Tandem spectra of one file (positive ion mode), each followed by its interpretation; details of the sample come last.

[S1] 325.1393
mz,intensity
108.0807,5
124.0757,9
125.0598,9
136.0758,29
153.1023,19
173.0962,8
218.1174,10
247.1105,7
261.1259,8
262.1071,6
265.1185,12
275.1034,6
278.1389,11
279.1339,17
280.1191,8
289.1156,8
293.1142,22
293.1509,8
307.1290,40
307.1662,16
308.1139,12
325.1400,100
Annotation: The ion is C15H21N2O6+. Confidence 0.99. Retention time: 2.5 min.
Annotated peaks: 108.0807 C7H10N+; 124.0757 C7H10NO+; 125.0598 C7H9O2+; 136.0758 C8H10NO+; 153.1023 C8H13N2O+; 173.0962 C12H13O+; 218.1174 C13H16NO2+; 262.1071 C14H16NO4+; 265.1185 C13H17N2O4+; 275.1034 C14H15N2O4+; 279.1339 C14H19N2O4+; 280.1191 C14H18NO5+; 293.1142 C14H17N2O5+; 307.1290 C15H19N2O5+; 308.1139 C15H18NO6+; 325.1400 C15H21N2O6+ (precursor)

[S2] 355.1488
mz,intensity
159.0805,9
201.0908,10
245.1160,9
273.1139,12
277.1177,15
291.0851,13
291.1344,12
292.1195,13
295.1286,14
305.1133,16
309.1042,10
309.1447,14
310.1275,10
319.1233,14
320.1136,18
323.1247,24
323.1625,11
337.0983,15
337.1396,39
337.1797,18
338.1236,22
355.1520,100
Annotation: The ion is C16H23N2O7+. Confidence 0.91. Retention time: 2.5 min.
Annotated peaks: 159.0805 C11H11O+; 201.0908 C13H13O2+; 277.1177 C14H17N2O4+; 291.0851 C15H15O6+; 291.1344 C15H19N2O4+; 292.1195 C15H18NO5+; 295.1286 C14H19N2O5+; 305.1133 C15H17N2O5+; 309.1447 C15H21N2O5+; 310.1275 C15H20NO6+; 320.1136 C16H18NO6+; 323.1247 C15H19N2O6+; 337.1396 C16H21N2O6+; 338.1236 C16H20NO7+; 355.1520 C16H23N2O7+ (precursor)

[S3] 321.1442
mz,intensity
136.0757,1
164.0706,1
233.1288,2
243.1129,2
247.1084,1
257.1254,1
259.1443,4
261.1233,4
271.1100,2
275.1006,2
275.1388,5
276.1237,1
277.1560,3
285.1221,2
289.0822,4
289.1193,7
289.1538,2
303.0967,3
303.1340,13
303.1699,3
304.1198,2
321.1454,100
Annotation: The ion is C16H21N2O5+. Confidence 1.00. Retention time: 2.6 min.
Annotated peaks: 136.0757 C8H10NO+; 164.0706 C9H10NO2+; 233.1288 C13H17N2O2+; 243.1129 C14H15N2O2+; 247.1084 C13H15N2O3+; 259.1443 C15H19N2O2+; 261.1233 C14H17N2O3+; 275.1388 C15H19N2O3+; 276.1237 C15H18NO4+; 277.1560 C15H21N2O3+; 289.1193 C15H17N2O4+; 303.1340 C16H19N2O4+; 321.1454 C16H21N2O5+ (precursor)

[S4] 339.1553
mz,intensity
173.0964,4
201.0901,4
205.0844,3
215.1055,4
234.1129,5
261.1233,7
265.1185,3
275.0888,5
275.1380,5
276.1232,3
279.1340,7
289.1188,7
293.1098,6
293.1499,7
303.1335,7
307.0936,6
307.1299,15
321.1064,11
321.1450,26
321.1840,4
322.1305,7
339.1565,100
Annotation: The ion is C16H23N2O6+. Confidence 0.94. Retention time: 2.6 min.
Structure candidates for C16H22N2O6 [M+H]+, most likely first: Pyriferine b, C=C1CCC(OC)C(=O)C1=C(O)C1(C)NC(=O)CCC(N)C(=O)O1 (13%); none of these (87%)
Annotated peaks: 173.0964 C12H13O+; 201.0901 C13H13O2+; 234.1129 C13H16NO3+; 261.1233 C14H17N2O3+; 265.1185 C13H17N2O4+; 275.1380 C15H19N2O3+; 276.1232 C15H18NO4+; 279.1340 C14H19N2O4+; 289.1188 C15H17N2O4+; 293.1499 C15H21N2O4+; 303.1335 C16H19N2O4+; 307.1299 C15H19N2O5+; 321.1450 C16H21N2O5+; 339.1565 C16H23N2O6+ (precursor)

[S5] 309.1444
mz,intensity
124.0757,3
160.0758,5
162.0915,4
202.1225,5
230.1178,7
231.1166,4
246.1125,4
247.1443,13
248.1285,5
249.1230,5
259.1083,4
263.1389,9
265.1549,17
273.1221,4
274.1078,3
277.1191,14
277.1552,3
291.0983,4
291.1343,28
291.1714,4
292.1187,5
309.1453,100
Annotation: The ion is C15H21N2O5+. Confidence 1.00. Retention time: 2.6 min.
Annotated peaks: 124.0757 C7H10NO+; 160.0758 C10H10NO+; 162.0915 C10H12NO+; 202.1225 C13H16NO+; 230.1178 C14H16NO2+; 246.1125 C14H16NO3+; 247.1443 C14H19N2O2+; 248.1285 C14H18NO3+; 249.1230 C13H17N2O3+; 259.1083 C14H15N2O3+; 263.1389 C14H19N2O3+; 265.1549 C14H21N2O3+; 274.1078 C15H16NO4+; 277.1191 C14H17N2O4+; 291.1343 C15H19N2O4+; 292.1187 C15H18NO5+; 309.1453 C15H21N2O5+ (precursor)

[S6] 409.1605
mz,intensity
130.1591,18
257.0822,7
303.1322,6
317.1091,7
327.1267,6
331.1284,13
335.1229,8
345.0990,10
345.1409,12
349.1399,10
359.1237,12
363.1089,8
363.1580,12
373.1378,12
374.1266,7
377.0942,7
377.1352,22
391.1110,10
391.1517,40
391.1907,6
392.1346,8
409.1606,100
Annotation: Formula only (level 4): C19H24N2O8, [M+H]+. Retention time: 2.6 min.
Annotated peaks: 257.0822 C15H13O4+; 303.1322 C13H21NO7+•; 317.1091 C13H19NO8+•; 331.1284 C17H19N2O5+; 335.1229 C16H19N2O6+; 345.1409 C15H23NO8+•; 349.1399 C17H21N2O6+; 359.1237 C18H19N2O6+; 363.1089 C18H19O8+; 373.1378 C19H21N2O6+; 377.1352 C18H21N2O7+; 391.1517 C19H23N2O7+; 392.1346 C19H22NO8+; 409.1606 C19H25N2O8+ (precursor)

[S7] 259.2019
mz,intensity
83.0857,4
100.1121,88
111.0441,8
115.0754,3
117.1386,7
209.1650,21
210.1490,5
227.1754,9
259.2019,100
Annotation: Ion C13H27N2O3+, likely [M+H]+ of C13H26N2O3; structure open. Class: Fatty Acyls. Confidence 0.99. Retention time: 2.6 min.
Structure candidates for C13H26N2O3 [M+H]+, most likely first: methyl 6-(6-aminohexylamino)-6-oxohexanoate, COC(=O)CCCCC(=O)NCCCCCCN (45%); 7-(6-aminohexylamino)-7-oxoheptanoic acid, NCCCCCCNC(=O)CCCCCC(=O)O (18%); none of these (37%)
Annotated peaks: 83.0857 C6H11+; 100.1121 C6H14N+; 111.0441 C6H7O2+; 117.1386 C6H17N2+; 209.1650 C12H21N2O+; 210.1490 C12H20NO2+; 227.1754 C12H23N2O2+; 259.2019 C13H27N2O3+ (precursor)

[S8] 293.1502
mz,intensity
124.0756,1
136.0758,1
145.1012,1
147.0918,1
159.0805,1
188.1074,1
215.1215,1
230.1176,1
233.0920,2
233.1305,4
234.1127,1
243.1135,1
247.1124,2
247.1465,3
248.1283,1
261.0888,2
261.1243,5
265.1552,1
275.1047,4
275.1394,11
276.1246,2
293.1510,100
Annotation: The ion is C15H21N2O4+. Possibly formed in the source. Confidence 0.99. Retention time: 2.6 min.
Annotated peaks: 124.0756 C7H10NO+; 136.0758 C8H10NO+; 145.1012 C11H13+; 147.0918 C9H11N2+; 159.0805 C11H11O+; 188.1074 C12H14NO+; 230.1176 C14H16NO2+; 233.0920 C12H13N2O3+; 234.1127 C13H16NO3+; 243.1135 C14H15N2O2+; 248.1283 C14H18NO3+; 261.1243 C14H17N2O3+; 265.1552 C14H21N2O3+; 275.1394 C15H19N2O3+; 276.1246 C15H18NO4+; 293.1510 C15H21N2O4+ (precursor)

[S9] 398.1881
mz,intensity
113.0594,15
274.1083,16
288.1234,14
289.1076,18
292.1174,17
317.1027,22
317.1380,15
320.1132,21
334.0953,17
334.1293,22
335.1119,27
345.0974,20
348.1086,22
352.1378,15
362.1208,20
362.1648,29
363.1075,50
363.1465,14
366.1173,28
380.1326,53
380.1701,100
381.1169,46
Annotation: Unassigned. Retention time: 2.6 min.

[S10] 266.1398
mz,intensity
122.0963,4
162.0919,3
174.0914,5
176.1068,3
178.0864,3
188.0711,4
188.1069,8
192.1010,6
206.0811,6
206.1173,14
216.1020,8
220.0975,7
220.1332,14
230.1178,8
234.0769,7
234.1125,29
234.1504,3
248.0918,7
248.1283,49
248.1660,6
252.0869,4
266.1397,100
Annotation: The ion is C14H20NO4+. Confidence 1.00. Retention time: 2.7 min.
Annotated peaks: 122.0963 C8H12N+; 162.0919 C10H12NO+; 174.0914 C11H12NO+; 176.1068 C11H14NO+; 178.0864 C10H12NO2+; 188.0711 C11H10NO2+; 188.1069 C12H14NO+; 206.0811 C11H12NO3+; 206.1173 C12H16NO2+; 216.1020 C13H14NO2+; 220.0975 C12H14NO3+; 220.1332 C13H18NO2+; 230.1178 C14H16NO2+; 234.1125 C13H16NO3+; 248.1283 C14H18NO3+; 266.1397 C14H20NO4+ (precursor)

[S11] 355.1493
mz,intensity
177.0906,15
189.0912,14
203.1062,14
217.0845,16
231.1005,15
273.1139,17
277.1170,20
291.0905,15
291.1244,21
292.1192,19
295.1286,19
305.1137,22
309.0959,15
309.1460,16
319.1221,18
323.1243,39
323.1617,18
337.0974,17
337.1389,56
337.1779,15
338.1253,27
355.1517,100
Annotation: The ion is C16H23N2O7+. Confidence 0.91. Retention time: 2.7 min.
Annotated peaks: 177.0906 C11H13O2+; 189.0912 C12H13O2+; 203.1062 C13H15O2+; 292.1192 C15H18NO5+; 295.1286 C14H19N2O5+; 305.1137 C15H17N2O5+; 309.0959 C15H17O7+; 309.1460 C15H21N2O5+; 323.1243 C15H19N2O6+; 337.1389 C16H21N2O6+; 338.1253 C16H20NO7+; 355.1517 C16H23N2O7+ (precursor)

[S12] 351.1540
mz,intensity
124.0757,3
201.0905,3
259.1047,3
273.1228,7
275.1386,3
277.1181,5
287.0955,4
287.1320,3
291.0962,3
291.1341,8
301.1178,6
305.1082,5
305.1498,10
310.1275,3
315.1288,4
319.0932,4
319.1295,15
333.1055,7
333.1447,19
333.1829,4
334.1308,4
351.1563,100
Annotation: The ion is C17H23N2O6+. Confidence 0.98. Retention time: 2.7 min.
Annotated peaks: 124.0757 C7H10NO+; 201.0905 C13H13O2+; 259.1047 C11H17NO6+•; 273.1228 C15H17N2O3+; 275.1386 C15H19N2O3+; 277.1181 C14H17N2O4+; 291.1341 C15H19N2O4+; 301.1178 C16H17N2O4+; 305.1498 C16H21N2O4+; 310.1275 C15H20NO6+; 319.1295 C16H19N2O5+; 333.1447 C17H21N2O5+; 351.1563 C17H23N2O6+ (precursor)

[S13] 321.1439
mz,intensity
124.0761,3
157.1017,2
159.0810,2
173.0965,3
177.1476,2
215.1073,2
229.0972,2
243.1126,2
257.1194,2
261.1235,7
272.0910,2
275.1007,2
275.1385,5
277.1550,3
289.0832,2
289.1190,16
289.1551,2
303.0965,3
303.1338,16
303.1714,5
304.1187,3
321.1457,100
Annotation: The ion is C16H21N2O5+. Confidence 1.00. Retention time: 2.7 min.
Annotated peaks: 124.0761 C7H10NO+; 157.1017 C12H13+; 159.0810 C11H11O+; 173.0965 C12H13O+; 215.1073 C14H15O2+; 229.0972 C13H13N2O2+; 243.1126 C14H15N2O2+; 261.1235 C14H17N2O3+; 272.0910 C15H14NO4+; 275.1385 C15H19N2O3+; 277.1550 C15H21N2O3+; 289.1190 C15H17N2O4+; 303.1338 C16H19N2O4+; 304.1187 C16H18NO5+; 321.1457 C16H21N2O5+ (precursor)

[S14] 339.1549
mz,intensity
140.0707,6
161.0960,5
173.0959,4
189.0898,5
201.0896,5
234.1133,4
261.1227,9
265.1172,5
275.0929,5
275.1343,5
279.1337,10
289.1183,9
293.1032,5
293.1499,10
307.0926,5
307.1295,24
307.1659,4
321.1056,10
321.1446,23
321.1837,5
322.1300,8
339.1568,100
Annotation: The ion is C16H23N2O6+. Confidence 0.94. Retention time: 2.7 min.
Structure candidates for C16H22N2O6 [M+H]+, most likely first: Pyriferine b, C=C1CCC(OC)C(=O)C1=C(O)C1(C)NC(=O)CCC(N)C(=O)O1 (13%); none of these (87%)
Annotated peaks: 140.0707 C7H10NO2+; 161.0960 C11H13O+; 173.0959 C12H13O+; 234.1133 C13H16NO3+; 261.1227 C14H17N2O3+; 265.1172 C13H17N2O4+; 275.0929 C15H15O5+; 279.1337 C14H19N2O4+; 289.1183 C15H17N2O4+; 293.1032 C15H17O6+; 293.1499 C15H21N2O4+; 307.1295 C15H19N2O5+; 321.1446 C16H21N2O5+; 322.1300 C16H20NO6+; 339.1568 C16H23N2O6+ (precursor)

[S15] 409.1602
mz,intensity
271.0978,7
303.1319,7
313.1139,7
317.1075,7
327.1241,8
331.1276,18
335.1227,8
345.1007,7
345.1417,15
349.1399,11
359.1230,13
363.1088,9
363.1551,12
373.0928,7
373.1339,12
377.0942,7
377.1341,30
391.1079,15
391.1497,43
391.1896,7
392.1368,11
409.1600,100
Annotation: Ion formula probably C19H25N2O8+. This ion alone may not settle the call. Confidence 0.52. Retention time: 2.7 min.
Annotated peaks: 271.0978 C16H15O4+; 303.1319 C13H21NO7+•; 331.1276 C17H19N2O5+; 335.1227 C16H19N2O6+; 345.1417 C15H23NO8+•; 349.1399 C17H21N2O6+; 359.1230 C18H19N2O6+; 363.1088 C18H19O8+; 363.1551 C18H23N2O6+; 377.1341 C18H21N2O7+; 391.1497 C19H23N2O7+; 409.1600 C19H25N2O8+ (precursor)

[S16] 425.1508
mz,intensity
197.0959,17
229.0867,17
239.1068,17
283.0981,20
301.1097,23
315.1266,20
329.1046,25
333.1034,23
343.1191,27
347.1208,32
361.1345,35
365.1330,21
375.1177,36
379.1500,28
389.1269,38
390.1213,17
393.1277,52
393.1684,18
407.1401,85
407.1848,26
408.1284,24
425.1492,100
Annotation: Ion C20H23F2N2O6+; neutral C20H22F2N2O6, RDBE 10; structure open. Retention time: 2.7 min.
Annotated peaks: 197.0959 C14H13O+; 301.1097 C14H18FO6+; 329.1046 C18H16FNO4+•; 343.1191 C19H19O6+; 347.1208 C18H17F2N2O3+; 361.1345 C19H19F2N2O3+; 389.1269 C20H20FNO6+•; 393.1277 C19H19F2N2O5+; 407.1401 C20H21F2N2O5+; 425.1492 C20H23F2N2O6+ (precursor)

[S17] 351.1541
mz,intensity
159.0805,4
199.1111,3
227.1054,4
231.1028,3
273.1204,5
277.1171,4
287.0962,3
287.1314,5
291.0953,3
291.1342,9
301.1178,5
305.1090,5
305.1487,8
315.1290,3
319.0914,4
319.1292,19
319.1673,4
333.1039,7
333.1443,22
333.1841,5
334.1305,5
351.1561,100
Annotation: The ion is C17H23N2O6+. Confidence 0.98. Retention time: 2.8 min.
Annotated peaks: 159.0805 C11H11O+; 199.1111 C14H15O+; 231.1028 C14H15O3+; 273.1204 C12H19NO6+•; 277.1171 C14H17N2O4+; 291.1342 C15H19N2O4+; 301.1178 C16H17N2O4+; 305.1487 C16H21N2O4+; 319.1292 C16H19N2O5+; 333.1443 C17H21N2O5+; 351.1561 C17H23N2O6+ (precursor)

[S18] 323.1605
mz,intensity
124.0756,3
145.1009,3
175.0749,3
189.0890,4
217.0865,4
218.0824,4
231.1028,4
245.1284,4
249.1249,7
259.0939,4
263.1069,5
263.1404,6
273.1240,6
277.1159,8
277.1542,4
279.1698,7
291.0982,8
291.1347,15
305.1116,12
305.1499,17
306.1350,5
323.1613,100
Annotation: The ion is C16H23N2O5+. Confidence 0.99. Retention time: 2.8 min.
Annotated peaks: 124.0756 C7H10NO+; 145.1009 C11H13+; 175.0749 C11H11O2+; 217.0865 C13H13O3+; 231.1028 C14H15O3+; 245.1284 C14H17N2O2+; 263.1404 C14H19N2O3+; 273.1240 C15H17N2O3+; 277.1542 C15H21N2O3+; 279.1698 C15H23N2O3+; 291.1347 C15H19N2O4+; 305.1499 C16H21N2O4+; 306.1350 C16H20NO5+; 323.1613 C16H23N2O5+ (precursor)

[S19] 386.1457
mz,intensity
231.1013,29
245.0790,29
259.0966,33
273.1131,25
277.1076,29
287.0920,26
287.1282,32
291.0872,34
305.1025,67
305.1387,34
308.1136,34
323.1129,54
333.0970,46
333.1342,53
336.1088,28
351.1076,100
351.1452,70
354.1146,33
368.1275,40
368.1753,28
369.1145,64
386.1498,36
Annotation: The ion is C17H24NO9+. Confidence 1.00. Retention time: 2.9 min.
Annotated peaks: 231.1013 C14H15O3+; 259.0966 C15H15O4+; 273.1131 C16H17O4+; 277.1076 C15H17O5+; 287.0920 C16H15O5+; 291.0872 C15H15O6+; 305.1025 C16H17O6+; 308.1136 C15H18NO6+; 323.1129 C16H19O7+; 333.0970 C17H17O7+; 336.1088 C16H18NO7+; 351.1076 C17H19O8+

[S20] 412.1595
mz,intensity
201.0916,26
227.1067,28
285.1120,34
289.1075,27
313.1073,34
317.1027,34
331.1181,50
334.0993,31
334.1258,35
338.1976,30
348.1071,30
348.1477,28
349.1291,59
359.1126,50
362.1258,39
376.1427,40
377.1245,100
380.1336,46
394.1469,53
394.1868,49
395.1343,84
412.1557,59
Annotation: The ion is C19H26NO9+. Confidence 0.98. Retention time: 3.0 min.
Annotated peaks: 201.0916 C13H13O2+; 227.1067 C15H15O2+; 285.1120 C17H17O4+; 289.1075 C16H17O5+; 313.1073 C18H17O5+; 317.1027 C17H17O6+; 331.1181 C18H19O6+; 334.1258 C14H22O9+•; 348.1071 C17H18NO7+; 349.1291 C18H21O7+; 359.1126 C19H19O7+; 377.1245 C19H21O8+; 380.1336 C18H22NO8+; 395.1343 C19H23O9+; 412.1557 C19H26NO9+ (precursor)

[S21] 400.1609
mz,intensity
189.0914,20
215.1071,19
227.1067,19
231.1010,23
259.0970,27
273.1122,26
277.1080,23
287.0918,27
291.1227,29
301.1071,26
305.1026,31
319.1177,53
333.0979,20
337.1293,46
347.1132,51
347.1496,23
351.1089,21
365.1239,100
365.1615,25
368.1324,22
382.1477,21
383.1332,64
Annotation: The ion is C18H26NO9+. Confidence 1.00. Retention time: 3.0 min.
Annotated peaks: 189.0914 C12H13O2+; 215.1071 C14H15O2+; 227.1067 C15H15O2+; 231.1010 C14H15O3+; 259.0970 C15H15O4+; 273.1122 C16H17O4+; 277.1080 C15H17O5+; 287.0918 C16H15O5+; 291.1227 C16H19O5+; 301.1071 C17H17O5+; 305.1026 C16H17O6+; 319.1177 C17H19O6+; 333.0979 C17H17O7+; 337.1293 C17H21O7+; 347.1132 C18H19O7+; 351.1089 C17H19O8+; 365.1239 C18H21O8+; 368.1324 C17H22NO8+; 383.1332 C18H23O9+

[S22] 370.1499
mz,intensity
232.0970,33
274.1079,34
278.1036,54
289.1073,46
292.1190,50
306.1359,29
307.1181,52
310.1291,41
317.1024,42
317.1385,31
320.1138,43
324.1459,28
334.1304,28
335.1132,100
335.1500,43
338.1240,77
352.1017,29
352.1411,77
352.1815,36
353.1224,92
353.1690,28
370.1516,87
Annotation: The ion is C17H24NO8+. Confidence 0.99. Retention time: 3.0 min.
Annotated peaks: 232.0970 C13H14NO3+; 274.1079 C15H16NO4+; 278.1036 C14H16NO5+; 289.1073 C16H17O5+; 292.1190 C15H18NO5+; 307.1181 C16H19O6+; 310.1291 C15H20NO6+; 317.1024 C17H17O6+; 320.1138 C16H18NO6+; 324.1459 C16H22NO6+; 334.1304 C17H20NO6+; 335.1132 C17H19O7+; 338.1240 C16H20NO7+; 353.1224 C17H21O8+; 370.1516 C17H24NO8+ (precursor)

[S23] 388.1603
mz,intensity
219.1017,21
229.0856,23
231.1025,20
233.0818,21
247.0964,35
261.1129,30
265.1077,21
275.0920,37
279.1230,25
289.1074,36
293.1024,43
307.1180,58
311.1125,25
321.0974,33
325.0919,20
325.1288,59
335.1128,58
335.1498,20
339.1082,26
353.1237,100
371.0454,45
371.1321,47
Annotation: Ion C17H26NO9+, likely [M+NH4]+ of C17H22O9; structure open. Class: Prenol lipids. Confidence 0.95. Retention time: 3.1 min.
Annotated peaks: 219.1017 C13H15O3+; 229.0856 C14H13O3+; 231.1025 C14H15O3+; 247.0964 C14H15O4+; 261.1129 C15H17O4+; 265.1077 C14H17O5+; 275.0920 C15H15O5+; 279.1230 C15H19O5+; 289.1074 C16H17O5+; 293.1024 C15H17O6+; 307.1180 C16H19O6+; 311.1125 C15H19O7+; 321.0974 C16H17O7+; 325.0919 C15H17O8+; 325.1288 C16H21O7+; 335.1128 C17H19O7+; 339.1082 C16H19O8+; 353.1237 C17H21O8+; 371.1321 C17H23O9+

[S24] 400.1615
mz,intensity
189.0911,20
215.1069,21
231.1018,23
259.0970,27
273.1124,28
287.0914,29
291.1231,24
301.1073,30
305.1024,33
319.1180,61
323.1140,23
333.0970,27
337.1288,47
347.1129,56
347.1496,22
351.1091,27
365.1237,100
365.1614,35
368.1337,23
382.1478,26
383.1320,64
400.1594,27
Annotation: The ion is C18H26NO9+. Confidence 1.00. Retention time: 3.1 min.
Annotated peaks: 189.0911 C12H13O2+; 215.1069 C14H15O2+; 231.1018 C14H15O3+; 259.0970 C15H15O4+; 273.1124 C16H17O4+; 287.0914 C16H15O5+; 291.1231 C16H19O5+; 301.1073 C17H17O5+; 305.1024 C16H17O6+; 319.1180 C17H19O6+; 323.1140 C16H19O7+; 333.0970 C17H17O7+; 337.1288 C17H21O7+; 347.1129 C18H19O7+; 351.1091 C17H19O8+; 365.1237 C18H21O8+; 368.1337 C17H22NO8+; 383.1320 C18H23O9+; 400.1594 C18H26NO9+ (precursor)

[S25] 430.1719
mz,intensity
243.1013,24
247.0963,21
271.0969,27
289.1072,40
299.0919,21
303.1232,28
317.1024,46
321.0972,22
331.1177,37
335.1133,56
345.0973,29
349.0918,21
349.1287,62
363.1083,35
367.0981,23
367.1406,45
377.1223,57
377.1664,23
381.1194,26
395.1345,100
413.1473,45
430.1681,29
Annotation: Ion C19H28NO10+, likely [M+NH4]+ of C19H24O10; structure open. Confidence 0.95. Retention time: 3.1 min.
Annotated peaks: 247.0963 C14H15O4+; 271.0969 C16H15O4+; 289.1072 C16H17O5+; 299.0919 C17H15O5+; 303.1232 C17H19O5+; 317.1024 C17H17O6+; 321.0972 C16H17O7+; 331.1177 C18H19O6+; 335.1133 C17H19O7+; 345.0973 C18H17O7+; 349.0918 C17H17O8+; 349.1287 C18H21O7+; 363.1083 C18H19O8+; 367.1406 C18H23O8+; 377.1223 C19H21O8+; 381.1194 C18H21O9+; 395.1345 C19H23O9+; 430.1681 C19H28NO10+ (precursor)

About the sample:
Source given for the study: environmental samples
Instrument: Q Exactive
Sample metadata: method: C18 reverse phase, Q Exactive, positive ESI; extract: solid phase extraction (PPL), methanol; material: dissolved organic matter from seawater (PPL extract); setting: Station M
Dataset: Lab ETNP 2017 and 2018
Repository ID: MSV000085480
